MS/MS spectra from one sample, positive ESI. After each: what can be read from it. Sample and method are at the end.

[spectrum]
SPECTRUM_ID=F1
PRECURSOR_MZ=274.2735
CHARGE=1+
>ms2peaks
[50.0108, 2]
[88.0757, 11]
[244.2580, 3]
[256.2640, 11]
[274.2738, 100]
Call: Likely formula C16H35NO2 ([M+H]+, ion C16H36NO2+). (p = 0.94). Eluted at 544 s.
Peaks:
88.0757 C4H10NO+
256.2640 C16H34NO+ loss of H2O
274.2738 precursor
Structure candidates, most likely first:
44% Lauryldiethanolamine, CCCCCCCCCCCCN(CCO)CCO as [M+H]+
3% Palmitic acid, CCCCCCCCCCCCCCCC(=O)O as [M+NH4]+
53% other

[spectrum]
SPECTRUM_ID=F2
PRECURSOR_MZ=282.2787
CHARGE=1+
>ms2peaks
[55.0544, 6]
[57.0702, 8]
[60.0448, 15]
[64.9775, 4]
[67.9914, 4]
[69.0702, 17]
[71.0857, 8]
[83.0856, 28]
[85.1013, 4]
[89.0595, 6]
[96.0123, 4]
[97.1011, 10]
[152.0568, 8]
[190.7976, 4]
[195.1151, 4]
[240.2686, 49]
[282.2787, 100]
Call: Composition C18H36NO+; not identified further. (p = 1.00). Eluted at 705 s.
Peaks:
55.0544 C4H7+
57.0702 C4H9+
60.0448 C2H6NO+
69.0702 C5H9+
71.0857 C5H11+
83.0856 C6H11+
85.1013 C6H13+
97.1011 C7H13+
240.2686 C16H34N+ loss of C2H2O
282.2787 precursor
Structure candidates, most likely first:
44% N-[(E)-hexadec-2-enyl]acetamide, CCCCCCCCCCCCCC=CCNC(C)=O as [M+H]+
8% N-[(2S,3R)-3-hydroxyhexadecan-2-yl]acetamide, CCCCCCCCCCCCCC(O)C(C)NC(C)=O as [M+H-H2O]+
48% other

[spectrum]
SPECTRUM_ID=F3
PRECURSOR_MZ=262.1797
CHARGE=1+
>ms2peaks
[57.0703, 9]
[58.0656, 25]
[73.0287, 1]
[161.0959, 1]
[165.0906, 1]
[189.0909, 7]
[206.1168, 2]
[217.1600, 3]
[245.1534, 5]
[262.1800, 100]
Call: Composition C16H24NO2+; not identified further. (p = 1.00). Eluted at 707 s.
Peaks:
57.0703 C4H9+
58.0656 C3H8N+
73.0287 C3H5O2+
161.0959 C11H13O+
165.0906 C10H13O2+ loss of C6H11N
189.0909 C12H13O2+ loss of C4H11N
206.1168 C12H16NO2+ loss of C4H8
245.1534 C16H21O2+ loss of NH3
262.1800 precursor

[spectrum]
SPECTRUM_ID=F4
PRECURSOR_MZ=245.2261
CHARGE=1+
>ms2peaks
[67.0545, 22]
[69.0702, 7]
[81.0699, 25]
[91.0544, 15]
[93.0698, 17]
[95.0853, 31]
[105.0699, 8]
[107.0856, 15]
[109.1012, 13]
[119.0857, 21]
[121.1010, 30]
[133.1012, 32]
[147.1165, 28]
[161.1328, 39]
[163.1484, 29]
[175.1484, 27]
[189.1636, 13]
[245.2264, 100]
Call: Composition C18H29+; not identified further. Possibly formed in the source. (p = 1.00). Eluted at 463 s.
Peaks:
67.0545 C5H7+
69.0702 C5H9+
81.0699 C6H9+
91.0544 C7H7+
93.0698 C7H9+
95.0853 C7H11+
105.0699 C8H9+
107.0856 C8H11+
109.1012 C8H13+
119.0857 C9H11+
121.1010 C9H13+
133.1012 C10H13+
147.1165 C11H15+ loss of C7H14
161.1328 C12H17+ loss of C6H12
163.1484 C12H19+ loss of C6H10
175.1484 C13H19+ loss of C5H10
189.1636 C14H21+ loss of C4H8
245.2264 precursor

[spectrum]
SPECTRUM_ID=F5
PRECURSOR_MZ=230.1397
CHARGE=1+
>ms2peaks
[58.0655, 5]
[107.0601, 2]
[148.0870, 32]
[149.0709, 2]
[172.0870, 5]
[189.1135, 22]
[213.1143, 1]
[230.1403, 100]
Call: Composition C12H16N5+; not identified further. (p = 1.00). Eluted at 708 s.
Peaks:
58.0655 C3H8N+
107.0601 C6H7N2+
148.0870 C8H10N3+ loss of C4H6N2
172.0870 C10H10N3+ loss of C2H6N2
189.1135 C10H13N4+ loss of C2H3N
213.1143 C12H13N4+ loss of NH3
230.1403 precursor

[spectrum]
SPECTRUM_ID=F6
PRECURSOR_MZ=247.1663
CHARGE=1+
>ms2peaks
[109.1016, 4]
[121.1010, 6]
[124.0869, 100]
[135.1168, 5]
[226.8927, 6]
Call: Composition C12H19N6+; not identified further. (p = 0.98). Eluted at 510 s.
Peaks:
109.1016 C8H13+
124.0869 C6H10N3+

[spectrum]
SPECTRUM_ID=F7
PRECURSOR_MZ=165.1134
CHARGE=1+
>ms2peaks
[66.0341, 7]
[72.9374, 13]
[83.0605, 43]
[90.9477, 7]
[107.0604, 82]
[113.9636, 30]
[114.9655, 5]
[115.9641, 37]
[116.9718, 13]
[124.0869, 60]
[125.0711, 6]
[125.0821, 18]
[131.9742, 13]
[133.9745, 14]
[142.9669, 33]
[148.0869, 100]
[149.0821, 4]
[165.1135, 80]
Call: Composition C8H13N4+; not identified further. (p = 1.00). Eluted at 708 s.
Peaks:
66.0341 C4H4N+ loss of C4H9N3
83.0605 C4H7N2+ loss of C4H6N2
107.0604 C6H7N2+ loss of C2H6N2
124.0869 C6H10N3+ loss of C2H3N
125.0821 C5H9N4+ loss of C3H4
148.0869 C8H10N3+ loss of NH3
149.0821 C7H9N4+ loss of CH4
165.1135 precursor

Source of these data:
Organism: Mus musculus
Instrument: Q Exactive
Preparation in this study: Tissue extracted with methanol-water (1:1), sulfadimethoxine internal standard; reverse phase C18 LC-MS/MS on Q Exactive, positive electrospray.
Sample: method: reverse phase C18, positive ESI, Q Exactive; material: stomach; extract: methanol-water (1:1)
Data set: ABX 3D Mouse Plates 1-16
Accession: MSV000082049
